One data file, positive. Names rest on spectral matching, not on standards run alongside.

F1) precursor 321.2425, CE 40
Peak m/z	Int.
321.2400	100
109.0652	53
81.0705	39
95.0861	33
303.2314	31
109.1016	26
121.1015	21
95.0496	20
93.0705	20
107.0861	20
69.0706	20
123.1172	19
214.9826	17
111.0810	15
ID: Likely formula C20H32O3 ([M+H]+, ion C20H33O3+). RT 5.9 min.
Annotated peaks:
- 69.0706 C5H9+
- 81.0705 C6H9+
- 93.0705 C7H9+
- 95.0496 C6H7O+
- 95.0861 C7H11+
- 107.0861 C8H11+
- 109.0652 C7H9O+
- 109.1016 C8H13+
- 111.0810 C7H11O+
- 121.1015 C9H13+
- 123.1172 C9H15+
- 321.2400 C20H33O3+ precursor

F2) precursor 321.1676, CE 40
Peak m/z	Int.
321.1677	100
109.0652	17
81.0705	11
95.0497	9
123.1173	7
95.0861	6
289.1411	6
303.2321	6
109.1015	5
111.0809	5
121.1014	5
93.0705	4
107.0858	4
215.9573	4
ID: Likely formula C16H26O5 ([M+Na]+, ion C16H26NaO5+). RT 5.7 min.
Annotated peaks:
- 81.0705 C6H9+
- 93.0705 C7H9+
- 95.0497 C6H7O+
- 95.0861 C7H11+
- 107.0858 C8H11+
- 109.0652 C7H9O+
- 109.1015 C8H13+
- 111.0809 C7H11O+
- 121.1014 C9H13+
- 123.1173 C9H15+
- 289.1411 C15H22NaO4+ (loss of CH4O)
- 321.1677 C16H26NaO5+ precursor

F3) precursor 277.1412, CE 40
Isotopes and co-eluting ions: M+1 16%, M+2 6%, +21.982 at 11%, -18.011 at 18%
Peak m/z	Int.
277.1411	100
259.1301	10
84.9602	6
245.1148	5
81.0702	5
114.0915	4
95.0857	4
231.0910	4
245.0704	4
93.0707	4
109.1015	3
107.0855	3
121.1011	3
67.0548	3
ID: Likely formula C14H22O4 ([M+Na]+, ion C14H22NaO4+). RT 5.9 min.
Annotated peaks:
- 67.0548 C5H7+
- 81.0702 C6H9+
- 93.0707 C7H9+
- 95.0857 C7H11+
- 107.0855 C8H11+
- 109.1015 C8H13+
- 121.1011 C9H13+
- 245.1148 C13H18NaO3+ (loss of CH4O)
- 259.1301 C14H20NaO3+ (loss of H2O)
- 277.1411 C14H22NaO4+ precursor

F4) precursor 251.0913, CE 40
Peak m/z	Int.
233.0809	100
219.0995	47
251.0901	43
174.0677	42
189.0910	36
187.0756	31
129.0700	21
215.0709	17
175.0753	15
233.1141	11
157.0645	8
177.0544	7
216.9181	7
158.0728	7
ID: Likely formula C13H14O5 ([M+H]+, ion C13H15O5+). RT 5.6 min.
Annotated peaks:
- 129.0700 C10H9+
- 157.0645 C11H9O+ (loss of C2H6O4)
- 174.0677 C11H10O2+•
- 175.0753 C11H11O2+ (loss of C2H4O3)
- 177.0544 C10H9O3+ (loss of C3H6O2)
- 187.0756 C12H11O2+ (loss of CH2O2 + H2O)
- 189.0910 C12H13O2+ (loss of CH2O3)
- 215.0709 C13H11O3+ (loss of 2 H2O)
- 233.0809 C13H13O4+ (loss of H2O)
- 251.0901 C13H15O5+ precursor
Ranked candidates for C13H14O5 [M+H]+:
- Citrinin, CC1=C2C(=COC(C)C2C)C(=O)C(C(=O)O)=C1O (35%)
- none of these (65%)

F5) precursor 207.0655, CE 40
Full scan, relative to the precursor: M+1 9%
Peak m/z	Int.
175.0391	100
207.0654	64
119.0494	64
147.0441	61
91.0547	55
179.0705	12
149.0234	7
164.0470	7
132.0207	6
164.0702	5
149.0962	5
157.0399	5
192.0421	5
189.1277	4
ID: Composition C11H11O4+; not identified further. Likely class: Cinnamic acids and derivatives. RT 5.8 min.
Annotated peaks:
- 91.0547 C7H7+
- 119.0494 C8H7O+ (loss of C3H4O3)
- 147.0441 C9H7O2+ (loss of C2H4O2)
- 149.0234 C8H5O3+ (loss of C3H6O)
- 175.0391 C10H7O3+ (loss of CH4O)
- 179.0705 C10H11O3+ (loss of CO)
- 207.0654 C11H11O4+ precursor

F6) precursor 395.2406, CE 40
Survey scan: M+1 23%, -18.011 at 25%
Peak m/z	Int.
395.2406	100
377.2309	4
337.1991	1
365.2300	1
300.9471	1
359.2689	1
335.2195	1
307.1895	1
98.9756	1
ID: Composition C20H36NaO6+; not identified further. RT 6.0 min.
Annotated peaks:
- 307.1895 C16H28NaO4+ (loss of C4H8O2)
- 335.2195 C18H32NaO4+ (loss of C2H4O2)
- 337.1991 C17H30NaO5+ (loss of C3H6O)
- 365.2300 C19H34NaO5+ (loss of CH2O)
- 377.2309 C20H34NaO5+ (loss of H2O)
- 395.2406 C20H36NaO6+ precursor

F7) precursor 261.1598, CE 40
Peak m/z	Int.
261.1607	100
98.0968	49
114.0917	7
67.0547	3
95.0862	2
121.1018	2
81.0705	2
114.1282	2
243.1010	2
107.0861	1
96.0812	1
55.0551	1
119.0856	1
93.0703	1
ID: Likely formula C15H20N2O2 ([M+H]+, ion C15H21N2O2+). RT 6.0 min.
Annotated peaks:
- 67.0547 C5H7+
- 98.0968 C6H12N+
- 114.0917 C6H12NO+
- 261.1607 C15H21N2O2+ precursor

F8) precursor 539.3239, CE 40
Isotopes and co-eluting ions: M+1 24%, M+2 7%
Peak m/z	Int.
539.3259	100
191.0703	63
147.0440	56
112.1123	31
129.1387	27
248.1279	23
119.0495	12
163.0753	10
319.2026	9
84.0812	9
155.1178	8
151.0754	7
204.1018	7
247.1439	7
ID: Likely formula C30H42N4O5 ([M+H]+, ion C30H43N4O5+). RT 5.5 min.
Annotated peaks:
- 84.0812 C5H10N+
- 112.1123 C7H14N+
- 119.0495 C8H7O+
- 129.1387 C7H17N2+
- 147.0440 C9H7O2+
- 151.0754 C9H11O2+
- 155.1178 C8H15N2O+
- 163.0753 C10H11O2+
- 191.0703 C11H11O3+
- 204.1018 C12H14NO2+
- 247.1439 C14H19N2O2+
- 248.1279 C14H18NO3+
- 319.2026 C18H27N2O3+
- 539.3259 C30H43N4O5+ precursor
Ranked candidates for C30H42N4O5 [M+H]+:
- COc1ccc(C=CC(=O)N2CCCCNCCCNC(c3ccc(O)cc3)CC(=O)NCCC2)cc1OC (in silico) (13%)
- none of these (87%)

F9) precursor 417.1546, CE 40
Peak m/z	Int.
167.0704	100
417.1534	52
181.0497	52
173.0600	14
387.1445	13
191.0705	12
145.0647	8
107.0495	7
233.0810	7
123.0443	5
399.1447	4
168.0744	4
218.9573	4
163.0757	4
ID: Composition C22H25O8+; not identified further. RT 5.7 min.
Annotated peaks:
- 107.0495 C7H7O+
- 123.0443 C7H7O2+
- 145.0647 C10H9O+
- 167.0704 C9H11O3+
- 173.0600 C11H9O2+
- 181.0497 C9H9O4+
- 191.0705 C11H11O3+
- 233.0810 C13H13O4+
- 387.1445 C21H23O7+ (loss of CH2O)
- 399.1447 C22H23O7+ (loss of H2O)
- 417.1534 C22H25O8+ precursor
Ranked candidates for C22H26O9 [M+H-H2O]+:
- Ciwujiatone, COc1cc(C(=O)C2COC(c3cc(OC)c(O)c(OC)c3)C2CO)cc(OC)c1O (34%)
- none of these (66%)

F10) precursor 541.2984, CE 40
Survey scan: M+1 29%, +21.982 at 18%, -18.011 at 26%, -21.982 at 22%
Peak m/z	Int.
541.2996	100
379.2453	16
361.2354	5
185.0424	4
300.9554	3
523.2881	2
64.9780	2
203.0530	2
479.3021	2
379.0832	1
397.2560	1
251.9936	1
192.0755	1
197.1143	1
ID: Likely formula C26H46O10 ([M+Na]+, ion C26H46NaO10+). RT 5.8 min.
Annotated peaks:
- 185.0424 C6H10NaO5+
- 203.0530 C6H12NaO6+
- 361.2354 C20H34NaO4+
- 379.2453 C20H36NaO5+
- 397.2560 C20H38NaO6+
- 523.2881 C26H44NaO9+ (loss of H2O)
- 541.2996 C26H46NaO10+ precursor

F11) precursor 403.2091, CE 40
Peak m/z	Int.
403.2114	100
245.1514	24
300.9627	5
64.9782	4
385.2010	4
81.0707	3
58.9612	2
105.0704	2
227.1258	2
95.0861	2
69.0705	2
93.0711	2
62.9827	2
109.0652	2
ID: Likely formula C21H32O6 ([M+Na]+, ion C21H32NaO6+). RT 5.9 min.
Annotated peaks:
- 69.0705 C5H9+
- 81.0707 C6H9+
- 93.0711 C7H9+
- 95.0861 C7H11+
- 105.0704 C8H9+
- 109.0652 C7H9O+
- 227.1258 C10H20NaO4+
- 245.1514 C14H22NaO2+
- 385.2010 C21H30NaO5+ (loss of H2O)
- 403.2114 C21H32NaO6+ precursor

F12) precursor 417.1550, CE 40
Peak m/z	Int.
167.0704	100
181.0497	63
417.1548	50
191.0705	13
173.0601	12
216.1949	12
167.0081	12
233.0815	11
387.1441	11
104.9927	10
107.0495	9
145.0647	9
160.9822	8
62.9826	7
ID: Composition C22H25O8+; not identified further. Likely class: Furanoid lignans. RT 5.5 min.
Annotated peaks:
- 107.0495 C7H7O+
- 145.0647 C10H9O+
- 167.0704 C9H11O3+
- 173.0601 C11H9O2+
- 181.0497 C9H9O4+
- 191.0705 C11H11O3+
- 233.0815 C13H13O4+
- 387.1441 C21H23O7+ (loss of CH2O)
- 417.1548 C22H25O8+ precursor

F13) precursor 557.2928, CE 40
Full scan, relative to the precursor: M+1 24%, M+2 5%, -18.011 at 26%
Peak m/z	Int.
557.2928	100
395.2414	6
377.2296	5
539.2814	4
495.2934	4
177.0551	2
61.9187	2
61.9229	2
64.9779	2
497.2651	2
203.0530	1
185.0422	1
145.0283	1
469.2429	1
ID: Likely formula C26H46O11 ([M+Na]+, ion C26H46NaO11+). RT 6.0 min.
Annotated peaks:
- 145.0283 C9H5O2+
- 177.0551 C10H9O3+
- 185.0422 C6H10NaO5+
- 203.0530 C6H12NaO6+
- 377.2296 C20H34NaO5+
- 395.2414 C20H36NaO6+
- 495.2934 C25H44NaO8+ (loss of CH2O3)
- 557.2928 C26H46NaO11+ precursor

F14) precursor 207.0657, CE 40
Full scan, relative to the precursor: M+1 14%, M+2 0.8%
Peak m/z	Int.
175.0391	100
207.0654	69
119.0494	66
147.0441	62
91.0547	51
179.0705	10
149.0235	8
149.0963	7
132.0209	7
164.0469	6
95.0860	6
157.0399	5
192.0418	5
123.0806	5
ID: Composition C11H11O4+; not identified further. Likely class: Cinnamic acids and derivatives. RT 5.5 min.
Annotated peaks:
- 91.0547 C7H7+
- 119.0494 C8H7O+ (loss of C3H4O3)
- 123.0806 C8H11O+ (loss of C3O3)
- 147.0441 C9H7O2+ (loss of C2H4O2)
- 149.0235 C8H5O3+ (loss of C3H6O)
- 175.0391 C10H7O3+ (loss of CH4O)
- 179.0705 C10H11O3+ (loss of CO)
- 207.0654 C11H11O4+ precursor

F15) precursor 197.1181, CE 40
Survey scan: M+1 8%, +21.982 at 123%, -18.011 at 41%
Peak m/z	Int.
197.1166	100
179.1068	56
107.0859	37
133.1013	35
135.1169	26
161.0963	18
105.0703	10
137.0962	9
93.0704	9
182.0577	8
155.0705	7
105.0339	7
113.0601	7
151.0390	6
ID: [M+H]+ of C11H16O3. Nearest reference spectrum Loliolide, CC1(C)CC(O)CC2(C)OC(=O)C=C12; the fit is partial, so an isomer is as likely. Compound class: Organoheterocyclic compounds > Benzofurans. RT 5.6 min.
Annotated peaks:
- 93.0704 C7H9+
- 105.0703 C8H9+ (loss of C3H8O3)
- 107.0859 C8H11+ (loss of C3H6O3)
- 113.0601 C6H9O2+ (loss of C5H8O)
- 133.1013 C10H13+ (loss of CH2O2 + H2O)
- 135.1169 C10H15+ (loss of CH2O3)
- 137.0962 C9H13O+ (loss of C2H4O2)
- 161.0963 C11H13O+ (loss of 2 H2O)
- 179.1068 C11H15O2+ (loss of H2O)
- 197.1166 C11H17O3+ precursor

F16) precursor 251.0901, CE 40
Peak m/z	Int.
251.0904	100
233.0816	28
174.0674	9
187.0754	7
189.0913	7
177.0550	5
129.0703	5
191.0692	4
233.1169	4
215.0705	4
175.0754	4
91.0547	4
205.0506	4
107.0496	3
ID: Likely formula C13H14O5 ([M+H]+, ion C13H15O5+). RT 5.5 min.
Annotated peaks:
- 91.0547 C7H7+
- 107.0496 C7H7O+
- 129.0703 C10H9+
- 174.0674 C11H10O2+•
- 175.0754 C11H11O2+ (loss of C2H4O3)
- 177.0550 C10H9O3+ (loss of C3H6O2)
- 187.0754 C12H11O2+ (loss of CH2O2 + H2O)
- 189.0913 C12H13O2+ (loss of CH2O3)
- 205.0506 C11H9O4+ (loss of C2H6O)
- 215.0705 C13H11O3+ (loss of 2 H2O)
- 233.0816 C13H13O4+ (loss of H2O)
- 251.0904 C13H15O5+ precursor
Ranked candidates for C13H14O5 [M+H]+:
- Citrinin, CC1=C2C(=COC(C)C2C)C(=O)C(C(=O)O)=C1O (35%)
- none of these (65%)

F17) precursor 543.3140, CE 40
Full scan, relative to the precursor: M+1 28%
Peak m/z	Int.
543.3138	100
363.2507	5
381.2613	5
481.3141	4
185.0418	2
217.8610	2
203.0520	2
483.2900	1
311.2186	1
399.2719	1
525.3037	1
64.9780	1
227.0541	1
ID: Likely formula C26H48O10 ([M+Na]+, ion C26H48NaO10+). RT 5.9 min.
Annotated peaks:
- 185.0418 C6H10NaO5+
- 227.0541 C8H12NaO6+
- 363.2507 C20H36NaO4+
- 381.2613 C20H38NaO5+
- 399.2719 C20H40NaO6+
- 481.3141 C25H46NaO7+ (loss of CH2O3)
- 525.3037 C26H46NaO9+ (loss of H2O)
- 543.3138 C26H48NaO10+ precursor

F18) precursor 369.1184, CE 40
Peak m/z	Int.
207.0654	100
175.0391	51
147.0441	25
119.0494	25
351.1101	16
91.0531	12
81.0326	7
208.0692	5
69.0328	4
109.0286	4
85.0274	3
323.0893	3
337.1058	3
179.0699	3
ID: Composition C17H21O9+; not identified further. Likely class: Cinnamic acids and derivatives. RT 5.7 min.
Annotated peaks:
- 119.0494 C8H7O+
- 147.0441 C9H7O2+
- 175.0391 C10H7O3+
- 207.0654 C11H11O4+

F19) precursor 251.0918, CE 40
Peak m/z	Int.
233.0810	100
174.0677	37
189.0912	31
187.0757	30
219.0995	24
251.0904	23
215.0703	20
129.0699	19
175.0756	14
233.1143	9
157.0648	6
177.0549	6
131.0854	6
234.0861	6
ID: Likely formula C13H14O5 ([M+H]+, ion C13H15O5+). RT 5.6 min.
Annotated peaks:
- 129.0699 C10H9+
- 131.0854 C10H11+
- 157.0648 C11H9O+ (loss of C2H6O4)
- 174.0677 C11H10O2+•
- 175.0756 C11H11O2+ (loss of C2H4O3)
- 177.0549 C10H9O3+ (loss of C3H6O2)
- 187.0757 C12H11O2+ (loss of CH2O2 + H2O)
- 189.0912 C12H13O2+ (loss of CH2O3)
- 215.0703 C13H11O3+ (loss of 2 H2O)
- 233.0810 C13H13O4+ (loss of H2O)
- 251.0904 C13H15O5+ precursor
Ranked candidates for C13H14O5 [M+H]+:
- Citrinin, CC1=C2C(=COC(C)C2C)C(=O)C(C(=O)O)=C1O (6%)
- Clearanol H, C=C1OC(=O)c2c(O)cc(OC)c(CO)c2C1C (4%)
- none of these (90%)

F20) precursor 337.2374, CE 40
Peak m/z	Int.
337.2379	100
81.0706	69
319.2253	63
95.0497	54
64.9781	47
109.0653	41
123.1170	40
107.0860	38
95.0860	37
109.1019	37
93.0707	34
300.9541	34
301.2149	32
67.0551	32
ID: Composition C20H33O4+; not identified further. RT 5.8 min.
Annotated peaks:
- 67.0551 C5H7+
- 81.0706 C6H9+
- 93.0707 C7H9+
- 95.0497 C6H7O+
- 95.0860 C7H11+
- 107.0860 C8H11+
- 109.0653 C7H9O+
- 109.1019 C8H13+
- 123.1170 C9H15+
- 337.2379 C20H33O4+ precursor

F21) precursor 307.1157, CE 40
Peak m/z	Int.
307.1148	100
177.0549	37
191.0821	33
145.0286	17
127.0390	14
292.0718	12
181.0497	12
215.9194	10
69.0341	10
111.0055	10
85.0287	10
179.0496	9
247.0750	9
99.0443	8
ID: Composition C14H20NaO6+; not identified further. Another ion of the same compound would help confirm this. RT 5.5 min.
Annotated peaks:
- 69.0341 C4H5O+
- 85.0287 C4H5O2+
- 99.0443 C5H7O2+
- 111.0055 C3H4NaO3+
- 127.0390 C6H7O3+
- 145.0286 C9H5O2+
- 177.0549 C10H9O3+
- 179.0496 C13H7O+
- 181.0497 C9H9O4+
- 307.1148 C14H20NaO6+ precursor

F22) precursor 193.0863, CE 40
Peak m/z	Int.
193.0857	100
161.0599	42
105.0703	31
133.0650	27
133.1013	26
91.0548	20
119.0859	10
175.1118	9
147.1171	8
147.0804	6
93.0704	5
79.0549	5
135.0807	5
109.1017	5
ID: Composition C11H13O3+; not identified further. RT 5.6 min.
Annotated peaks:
- 79.0549 C6H7+
- 91.0548 C7H7+
- 93.0704 C7H9+
- 105.0703 C8H9+ (loss of C3H4O3)
- 109.1017 C8H13+ (loss of C3O3)
- 119.0859 C9H11+ (loss of C2H2O3)
- 133.0650 C9H9O+ (loss of C2H4O2)
- 135.0807 C9H11O+ (loss of C2H2O2)
- 147.0804 C10H11O+ (loss of CH2O2)
- 161.0599 C10H9O2+ (loss of CH4O)
- 193.0857 C11H13O3+ precursor

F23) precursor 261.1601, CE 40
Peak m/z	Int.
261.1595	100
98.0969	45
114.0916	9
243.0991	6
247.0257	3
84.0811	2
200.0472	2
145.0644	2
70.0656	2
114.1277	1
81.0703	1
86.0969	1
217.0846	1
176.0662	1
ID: Likely formula C15H20N2O2 ([M+H]+, ion C15H21N2O2+). RT 5.6 min.
Annotated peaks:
- 84.0811 C5H10N+
- 98.0969 C6H12N+
- 114.0916 C6H12NO+
- 261.1595 C15H21N2O2+ precursor

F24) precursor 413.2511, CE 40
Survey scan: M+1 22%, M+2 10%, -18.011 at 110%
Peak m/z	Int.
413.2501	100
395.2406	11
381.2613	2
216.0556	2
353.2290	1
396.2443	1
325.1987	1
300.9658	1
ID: Likely formula C20H38O7 ([M+Na]+, ion C20H38NaO7+). RT 6.0 min.
Annotated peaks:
- 325.1987 C16H30NaO5+ (loss of C4H8O2)
- 395.2406 C20H36NaO6+ (loss of H2O)
- 413.2501 C20H38NaO7+ precursor

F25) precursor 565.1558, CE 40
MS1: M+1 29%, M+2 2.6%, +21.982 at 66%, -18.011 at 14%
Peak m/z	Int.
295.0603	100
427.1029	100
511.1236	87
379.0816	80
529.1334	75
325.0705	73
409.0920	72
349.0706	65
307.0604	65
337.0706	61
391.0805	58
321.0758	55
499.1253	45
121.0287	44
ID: [M+H]+ of Isoschaftoside (C26H28O14); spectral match. O=c1cc(-c2ccc(O)cc2)oc2c(C3OC(CO)C(O)C(O)C3O)c(O)c(C3OCC(O)C(O)C3O)c(O)c12 Could also be Schaftoside (O=c1cc(-c2ccc(O)cc2)oc2c(C3OCC(O)C(O)C3O)c(O)c(C3OC(CO)C(O)C(O)C3O)c(O)c12). Compound class: Phenylpropanoids and polyketides / Flavonoids. RT 5.5 min.
Annotated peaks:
- 121.0287 C7H5O2+
- 295.0603 C17H11O5+
- 307.0604 C18H11O5+
- 321.0758 C19H13O5+
- 325.0705 C18H13O6+
- 337.0706 C19H13O6+
- 427.1029 C22H19O9+
- 499.1253 C25H23O11+ (loss of CH6O3)
- 511.1236 C26H23O11+ (loss of 3 H2O)
- 529.1334 C26H25O12+ (loss of 2 H2O)

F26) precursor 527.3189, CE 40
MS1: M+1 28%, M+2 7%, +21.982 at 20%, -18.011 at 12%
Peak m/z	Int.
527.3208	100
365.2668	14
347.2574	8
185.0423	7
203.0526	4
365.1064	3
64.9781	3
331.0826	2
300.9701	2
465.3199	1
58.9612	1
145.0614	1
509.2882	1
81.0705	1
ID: Likely formula C26H48O9 ([M+Na]+, ion C26H48NaO9+). RT 6.0 min.
Annotated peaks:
- 81.0705 C6H9+
- 185.0423 C6H10NaO5+
- 203.0526 C6H12NaO6+
- 347.2574 C20H36NaO3+
- 365.2668 C20H38NaO4+
- 465.3199 C25H46NaO6+ (loss of CH2O3)
- 527.3208 C26H48NaO9+ precursor

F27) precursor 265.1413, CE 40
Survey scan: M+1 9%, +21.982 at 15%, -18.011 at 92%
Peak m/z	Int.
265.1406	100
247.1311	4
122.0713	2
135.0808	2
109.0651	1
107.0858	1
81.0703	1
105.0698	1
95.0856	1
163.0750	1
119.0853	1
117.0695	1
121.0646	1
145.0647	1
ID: Likely formula C13H22O4 ([M+Na]+, ion C13H22NaO4+). RT 5.8 min.
Annotated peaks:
- 81.0703 C6H9+
- 95.0856 C7H11+
- 105.0698 C8H9+
- 107.0858 C8H11+
- 109.0651 C7H9O+
- 117.0695 C9H9+
- 119.0853 C9H11+
- 121.0646 C8H9O+
- 135.0808 C9H11O+
- 145.0647 C10H9O+
- 163.0750 C10H11O2+
- 247.1311 C13H20NaO3+ (loss of H2O)
- 265.1406 C13H22NaO4+ precursor

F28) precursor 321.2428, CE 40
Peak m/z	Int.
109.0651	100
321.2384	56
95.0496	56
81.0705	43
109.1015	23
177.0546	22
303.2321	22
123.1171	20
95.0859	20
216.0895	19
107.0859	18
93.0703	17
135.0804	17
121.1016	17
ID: Likely formula C20H32O3 ([M+H]+, ion C20H33O3+). RT 5.6 min.
Annotated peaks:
- 81.0705 C6H9+
- 93.0703 C7H9+
- 95.0496 C6H7O+
- 95.0859 C7H11+
- 107.0859 C8H11+
- 109.0651 C7H9O+
- 109.1015 C8H13+
- 121.1016 C9H13+
- 123.1171 C9H15+
- 135.0804 C9H11O+
- 303.2321 C20H31O2+ (loss of H2O)

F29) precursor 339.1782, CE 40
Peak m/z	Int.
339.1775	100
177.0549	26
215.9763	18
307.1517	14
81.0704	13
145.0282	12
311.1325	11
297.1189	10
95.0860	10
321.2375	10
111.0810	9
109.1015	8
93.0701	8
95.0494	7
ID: Composition C16H28NaO6+; not identified further. Another ion of the same compound would help confirm this. RT 5.8 min.
Annotated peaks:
- 81.0704 C6H9+
- 93.0701 C7H9+
- 95.0494 C6H7O+
- 95.0860 C7H11+
- 109.1015 C8H13+
- 111.0810 C7H11O+
- 145.0282 C9H5O2+
- 177.0549 C10H9O3+
- 307.1517 C15H24NaO5+ (loss of CH4O)
- 339.1775 C16H28NaO6+ precursor

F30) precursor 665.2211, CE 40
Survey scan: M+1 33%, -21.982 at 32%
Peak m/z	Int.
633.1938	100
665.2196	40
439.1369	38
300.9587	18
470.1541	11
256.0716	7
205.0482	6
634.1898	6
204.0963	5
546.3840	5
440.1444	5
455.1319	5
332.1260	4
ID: Likely formula C33H38O13 ([M+Na]+, ion C33H38NaO13+). RT 5.9 min.
Annotated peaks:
- 205.0482 C9H10NaO4+
- 439.1369 C22H24NaO8+
- 455.1319 C22H24NaO9+
- 470.1541 C23H27NaO9+•
- 633.1938 C32H34NaO12+ (loss of CH4O)
- 665.2196 C33H38NaO13+ precursor

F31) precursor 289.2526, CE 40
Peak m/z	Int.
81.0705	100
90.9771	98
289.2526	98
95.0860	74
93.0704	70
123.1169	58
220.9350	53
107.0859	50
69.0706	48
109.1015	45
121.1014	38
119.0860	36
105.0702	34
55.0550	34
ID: Composition C20H33O+; not identified further. Likely class: Prenol lipids. RT 5.8 min.
Annotated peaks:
- 55.0550 C4H7+
- 69.0706 C5H9+
- 81.0705 C6H9+
- 93.0704 C7H9+
- 95.0860 C7H11+
- 105.0702 C8H9+
- 107.0859 C8H11+
- 109.1015 C8H13+
- 119.0860 C9H11+
- 121.1014 C9H13+
- 123.1169 C9H15+
- 289.2526 C20H33O+ precursor

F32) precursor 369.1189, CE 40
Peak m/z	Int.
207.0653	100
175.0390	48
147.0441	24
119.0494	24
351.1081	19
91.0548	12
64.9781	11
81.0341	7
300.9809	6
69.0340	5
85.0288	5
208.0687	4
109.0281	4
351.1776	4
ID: Composition C17H21O9+; not identified further. Likely class: Cinnamic acids and derivatives. RT 5.9 min.
Annotated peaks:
- 69.0340 C4H5O+
- 81.0341 C5H5O+
- 85.0288 C4H5O2+
- 91.0548 C7H7+
- 109.0281 C6H5O2+
- 119.0494 C8H7O+
- 147.0441 C9H7O2+
- 175.0390 C10H7O3+
- 207.0653 C11H11O4+
- 351.1081 C17H19O8+ (loss of H2O)

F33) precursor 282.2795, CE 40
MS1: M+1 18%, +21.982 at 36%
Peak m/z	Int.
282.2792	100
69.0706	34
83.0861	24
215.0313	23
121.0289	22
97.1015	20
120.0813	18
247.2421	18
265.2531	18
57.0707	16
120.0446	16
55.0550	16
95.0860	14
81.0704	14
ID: Composition C18H36NO+; not identified further. Possibly formed in the source. RT 5.5 min.
Annotated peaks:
- 55.0550 C4H7+
- 57.0707 C4H9+
- 69.0706 C5H9+
- 81.0704 C6H9+
- 83.0861 C6H11+
- 95.0860 C7H11+
- 97.1015 C7H13+
- 247.2421 C18H31+ (loss of H2O + NH3)
- 265.2531 C18H33O+ (loss of NH3)
- 282.2792 C18H36NO+ precursor

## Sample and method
Sample origin: Triticum aestivum
Instrument: Thermo Q Exactive HF-X Orbitrap
Strain: Zhengmai 7698
Extract: 80% methanol
Method: positive polarity, C18
Material: grain
This injection: sample source: wheat grains; cultivar: ZM7698
Study: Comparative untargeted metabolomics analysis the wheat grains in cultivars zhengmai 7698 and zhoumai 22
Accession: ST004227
